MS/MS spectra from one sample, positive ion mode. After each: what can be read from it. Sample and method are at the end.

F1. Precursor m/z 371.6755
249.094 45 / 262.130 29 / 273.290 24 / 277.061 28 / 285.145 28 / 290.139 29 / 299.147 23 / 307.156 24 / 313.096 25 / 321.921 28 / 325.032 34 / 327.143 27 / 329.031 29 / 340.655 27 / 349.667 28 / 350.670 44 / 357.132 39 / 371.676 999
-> Unassigned. Elutes at 4.5 min.

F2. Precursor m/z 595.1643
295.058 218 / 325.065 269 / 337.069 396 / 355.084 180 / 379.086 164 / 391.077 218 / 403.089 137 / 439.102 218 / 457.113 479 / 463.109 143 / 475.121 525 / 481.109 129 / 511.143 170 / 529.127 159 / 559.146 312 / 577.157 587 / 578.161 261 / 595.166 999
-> C27H30O15, [M+H]+: Vicenin 2 or an isomer (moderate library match). O=c1cc(-c2ccc(O)cc2)oc2c(C3OC(CO)C(O)C(O)C3O)c(O)c(C3OC(CO)C(O)C(O)C3O)c(O)c12. Compound class: Phenylpropanoids and polyketides / Flavonoids. Elutes at 1.8 min.
Peak formulas, by exact mass: m/z 295.058 C17H11O5+; m/z 337.069 C19H13O6+; m/z 355.084 C12H19O12+; m/z 379.086 C14H19O12+; m/z 439.102 C16H23O14+ (loss of C11H8O); m/z 475.121 C23H23O11+ (loss of C4H8O4); m/z 481.109 C25H21O10+ (loss of C2H10O5); m/z 559.146 C27H27O13+ (loss of 2 H2O); m/z 577.157 C27H29O14+ (loss of H2O); m/z 595.166 C27H31O15+ precursor

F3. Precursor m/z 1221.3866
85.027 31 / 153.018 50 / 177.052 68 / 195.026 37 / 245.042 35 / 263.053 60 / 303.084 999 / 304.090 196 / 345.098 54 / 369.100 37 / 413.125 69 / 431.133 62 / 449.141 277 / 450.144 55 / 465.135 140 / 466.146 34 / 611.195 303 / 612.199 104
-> The ion is C56H69O30+. Class: Flavonoids. Elutes at 2.8 min.
Structure candidates for C28H34O15 [2M+H]+, most likely first: Hesperidin, COc1ccc(C2CC(=O)c3c(O)cc(OC4OC(COC5OC(C)C(O)C(O)C5O)C(O)C(O)C4O)cc3O2)cc1O (30%); Neohesperidin, COc1ccc(C2CC(=O)c3c(O)cc(OC4OC(CO)C(O)C(O)C4OC4OC(C)C(O)C(O)C4O)cc3O2)cc1O (15%); Clematin, COc1cc(C2CC(=O)c3c(O)cc(OC4OC(COC5OC(C)C(O)C(O)C5O)C(O)C(O)C4O)cc3O2)ccc1O (4%); other (51%)
Peak formulas, by exact mass: m/z 153.018 C7H5O4+; m/z 263.053 C13H11O6+; m/z 303.084 C16H15O6+; m/z 431.133 C22H23O9+; m/z 449.141 C22H25O10+

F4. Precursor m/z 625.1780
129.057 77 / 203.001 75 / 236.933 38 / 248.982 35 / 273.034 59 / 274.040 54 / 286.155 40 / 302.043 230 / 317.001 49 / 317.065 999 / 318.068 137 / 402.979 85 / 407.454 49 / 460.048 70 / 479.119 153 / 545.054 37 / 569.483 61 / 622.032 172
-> The ion is C28H33O16+. Class: Flavonoids. Elutes at 2.7 min.
Peak formulas, by exact mass: m/z 203.001 C3H7O10+; m/z 317.065 C16H13O7+; m/z 402.979 C13H7O15+; m/z 479.119 C22H23O12+ (loss of C6H10O4)

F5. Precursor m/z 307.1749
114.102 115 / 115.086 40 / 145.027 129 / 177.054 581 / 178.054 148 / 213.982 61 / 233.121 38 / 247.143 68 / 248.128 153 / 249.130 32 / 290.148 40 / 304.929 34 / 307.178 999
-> C15H22N4O3, [M+H]+: Feruloyl agmatine or an isomer (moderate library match). COc1cc(C=CC(=O)NCCCCN=C(N)N)ccc1O. (Phenylpropanoids and polyketides > Cinnamic acids and derivatives). Elutes at 1.7 min.
Peak formulas, by exact mass: m/z 114.102 C5H12N3+ (loss of C10H11NO3); m/z 115.086 C5H11N2O+ (loss of C10H12N2O2); m/z 145.027 C9H5O2+ (loss of C6H18N4O); m/z 177.054 C10H9O3+ (loss of C5H14N4); m/z 247.143 C14H19N2O2+ (loss of CH4N2O); m/z 248.128 C14H18NO3+ (loss of CH5N3); m/z 290.148 C15H20N3O3+ (loss of NH3); m/z 307.178 C15H23N4O3+ precursor

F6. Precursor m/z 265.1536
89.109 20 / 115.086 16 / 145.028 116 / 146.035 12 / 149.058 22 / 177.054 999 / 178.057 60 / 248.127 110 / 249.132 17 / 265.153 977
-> Putatively Feruloylputrescine (C14H20N2O3, [M+H]+): COc1cc(C=CC(=O)NCCCCN)ccc1O. Class: Cinnamic acids and derivatives. Elutes at 1.5 min.
Peak formulas, by exact mass: m/z 115.086 C5H11N2O+ (piece *C(=O)NCCCCN); m/z 145.028 C9H5O2+ (loss of C5H16N2O); m/z 177.054 C10H9O3+ feruloyl acylium; m/z 248.127 C14H18NO3+ (loss of NH3); m/z 265.153 C14H21N2O3+ precursor

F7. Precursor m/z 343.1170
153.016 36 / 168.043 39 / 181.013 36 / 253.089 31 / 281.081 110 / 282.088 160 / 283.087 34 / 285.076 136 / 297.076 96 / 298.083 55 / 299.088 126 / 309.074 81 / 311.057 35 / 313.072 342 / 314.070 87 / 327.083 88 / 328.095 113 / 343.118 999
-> The ion is C19H19O6+. Class: Flavonoids. Elutes at 5.3 min.
Peak formulas, by exact mass: m/z 153.016 C7H5O4+ (loss of C12H14O2); m/z 181.013 C8H5O5+ (loss of C11H14O); m/z 281.081 C17H13O4+ (loss of C2H6O2); m/z 285.076 C16H13O5+ (loss of C3H6O); m/z 297.076 C17H13O5+ (loss of C2H6O); m/z 299.088 C17H15O5+ (loss of C2H4O); m/z 309.074 C18H13O5+ (loss of CH6O); m/z 313.072 C17H13O6+ (loss of C2H6); m/z 327.083 C18H15O6+ (loss of CH4); m/z 343.118 C19H19O6+ precursor

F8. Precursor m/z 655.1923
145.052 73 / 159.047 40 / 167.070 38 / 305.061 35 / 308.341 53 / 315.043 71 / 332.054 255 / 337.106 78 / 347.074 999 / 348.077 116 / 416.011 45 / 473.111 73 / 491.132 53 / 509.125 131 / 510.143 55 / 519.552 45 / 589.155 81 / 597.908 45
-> The ion is C29H35O17+. Class: Flavonoids. Elutes at 2.7 min.
Peak formulas, by exact mass: m/z 337.106 C20H17O5+; m/z 347.074 C17H15O8+; m/z 473.111 C16H25O16+ (loss of C13H10O); m/z 491.132 C27H23O9+ (loss of C2H12O8); m/z 509.125 C23H25O13+ (loss of C6H10O4); m/z 589.155 C28H29O14+ (loss of CH6O3)

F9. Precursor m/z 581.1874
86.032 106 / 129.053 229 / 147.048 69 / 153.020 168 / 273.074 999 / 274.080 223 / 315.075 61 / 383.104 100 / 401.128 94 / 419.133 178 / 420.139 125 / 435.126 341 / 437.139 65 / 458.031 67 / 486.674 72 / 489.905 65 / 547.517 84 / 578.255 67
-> The ion is C27H33O14+. Class: Flavonoids. Elutes at 2.6 min.
Peak formulas, by exact mass: m/z 273.074 C15H13O5+; m/z 401.128 C14H25O13+ (loss of C13H8O); m/z 419.133 C21H23O9+ (loss of C6H10O5); m/z 435.126 C21H23O10+ (loss of C6H10O4); m/z 437.139 C21H25O10+ (loss of C6H8O4)

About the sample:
Sample origin: Citrus sinensis
Mass spectrometer: maXis 4G
This injection: material: leaf; extract: ethanol (100%)
Dataset: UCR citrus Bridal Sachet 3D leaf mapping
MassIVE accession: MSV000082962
